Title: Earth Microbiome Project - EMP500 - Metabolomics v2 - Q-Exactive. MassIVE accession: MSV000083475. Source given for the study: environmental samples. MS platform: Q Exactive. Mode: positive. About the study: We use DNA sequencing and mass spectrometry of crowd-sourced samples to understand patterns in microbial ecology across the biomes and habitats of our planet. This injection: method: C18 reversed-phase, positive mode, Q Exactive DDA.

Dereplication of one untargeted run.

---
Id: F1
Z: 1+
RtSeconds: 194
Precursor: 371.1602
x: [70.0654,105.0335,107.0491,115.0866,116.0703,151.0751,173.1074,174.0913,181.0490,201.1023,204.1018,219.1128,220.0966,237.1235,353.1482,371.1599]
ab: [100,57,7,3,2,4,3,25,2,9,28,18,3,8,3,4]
ann: ["C4H8N+","C7H5O+","C7H7O+",null,null,"C9H11O2+",null,"C11H12NO+",null,"C12H13N2O+","C12H14NO2+","C12H15N2O2+",null,"C12H17N2O3+",null,"precursor"]
Result: Likely formula C20H22N2O5 ([M+H]+, ion C20H23N2O5+). Class: Carboxylic acids and derivatives.
Possible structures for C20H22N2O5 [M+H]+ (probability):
- O=C(Cc1ccc(O)cc1)NC(CCCNC(=O)c1ccccc1)C(=O)O (in silico) 15%
- none of these 85%

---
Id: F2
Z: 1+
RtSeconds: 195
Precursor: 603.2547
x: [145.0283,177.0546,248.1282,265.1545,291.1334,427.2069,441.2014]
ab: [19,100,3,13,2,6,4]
ann: ["C9H5O2+","C10H9O3+",null,"C14H21N2O3+",null,"C20H31N2O8+","C24H29N2O6+"]
Result: Likely formula C30H38N2O11 ([M+H]+, ion C30H39N2O11+).
Possible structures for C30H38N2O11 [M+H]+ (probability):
- COc1cc(C=CC(=O)NCCCCNC(=O)C=Cc2ccc(OC3OC(CO)C(O)C(O)C3O)c(OC)c2)ccc1O (in silico) 16%
- none of these 84%

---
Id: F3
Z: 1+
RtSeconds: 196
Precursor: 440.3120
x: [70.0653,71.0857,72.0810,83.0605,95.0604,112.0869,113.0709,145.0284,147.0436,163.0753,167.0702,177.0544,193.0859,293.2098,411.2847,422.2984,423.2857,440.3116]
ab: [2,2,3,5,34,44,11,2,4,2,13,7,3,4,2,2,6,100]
ann: ["C4H8N+","C5H11+","C4H10N+","C4H7N2+","C5H7N2+","C5H10N3+","C5H9N2O+","C9H5O2+","C9H7O2+","C10H11O2+","C9H11O3+","C10H9O3+","C11H13O3+",null,"C22H39N2O5+",null,"C23H39N2O5+","precursor"]
Result: Tentative composition C23H42N3O5+.

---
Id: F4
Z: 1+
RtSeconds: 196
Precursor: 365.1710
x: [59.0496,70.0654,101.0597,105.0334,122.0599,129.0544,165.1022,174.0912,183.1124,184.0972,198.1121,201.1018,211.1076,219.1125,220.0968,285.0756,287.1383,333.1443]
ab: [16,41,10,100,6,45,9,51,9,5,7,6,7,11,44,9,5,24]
ann: ["C3H7O+","C4H8N+","C5H9O2+","C7H5O+","C7H8NO+","C6H9O3+","C9H13N2O+","C11H12NO+","C9H15N2O2+","C9H14NO3+","C10H16NO3+","C12H13N2O+","C10H15N2O3+","C12H15N2O2+","C12H14NO3+",null,"C16H19N2O3+","C17H21N2O5+"]
Result: Likely formula C18H24N2O6 ([M+H]+, ion C18H25N2O6+). Class: Carboxylic acids and derivatives.

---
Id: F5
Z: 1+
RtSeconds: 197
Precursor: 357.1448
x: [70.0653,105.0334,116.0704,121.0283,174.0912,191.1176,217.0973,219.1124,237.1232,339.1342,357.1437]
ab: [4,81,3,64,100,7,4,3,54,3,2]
ann: ["C4H8N+","C7H5O+",null,"C7H5O2+","C11H12NO+","C11H15N2O+","C12H13N2O2+",null,"C12H17N2O3+",null,"precursor"]
Result: Likely formula C19H20N2O5 ([M+H]+, ion C19H21N2O5+). Class: Benzene and substituted derivatives.
Possible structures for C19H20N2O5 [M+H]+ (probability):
- O=C(NCCCC(NC(=O)c1ccc(O)cc1)C(=O)O)c1ccccc1 (in silico) 7%
- O=C(NCCCC(NC(=O)c1ccccc1)C(=O)O)c1ccc(O)cc1 (in silico) 5%
- O=C(NCCCC(NC(=O)c1ccccc1O)C(=O)O)c1ccccc1 (in silico) 4%
- none of these 84%
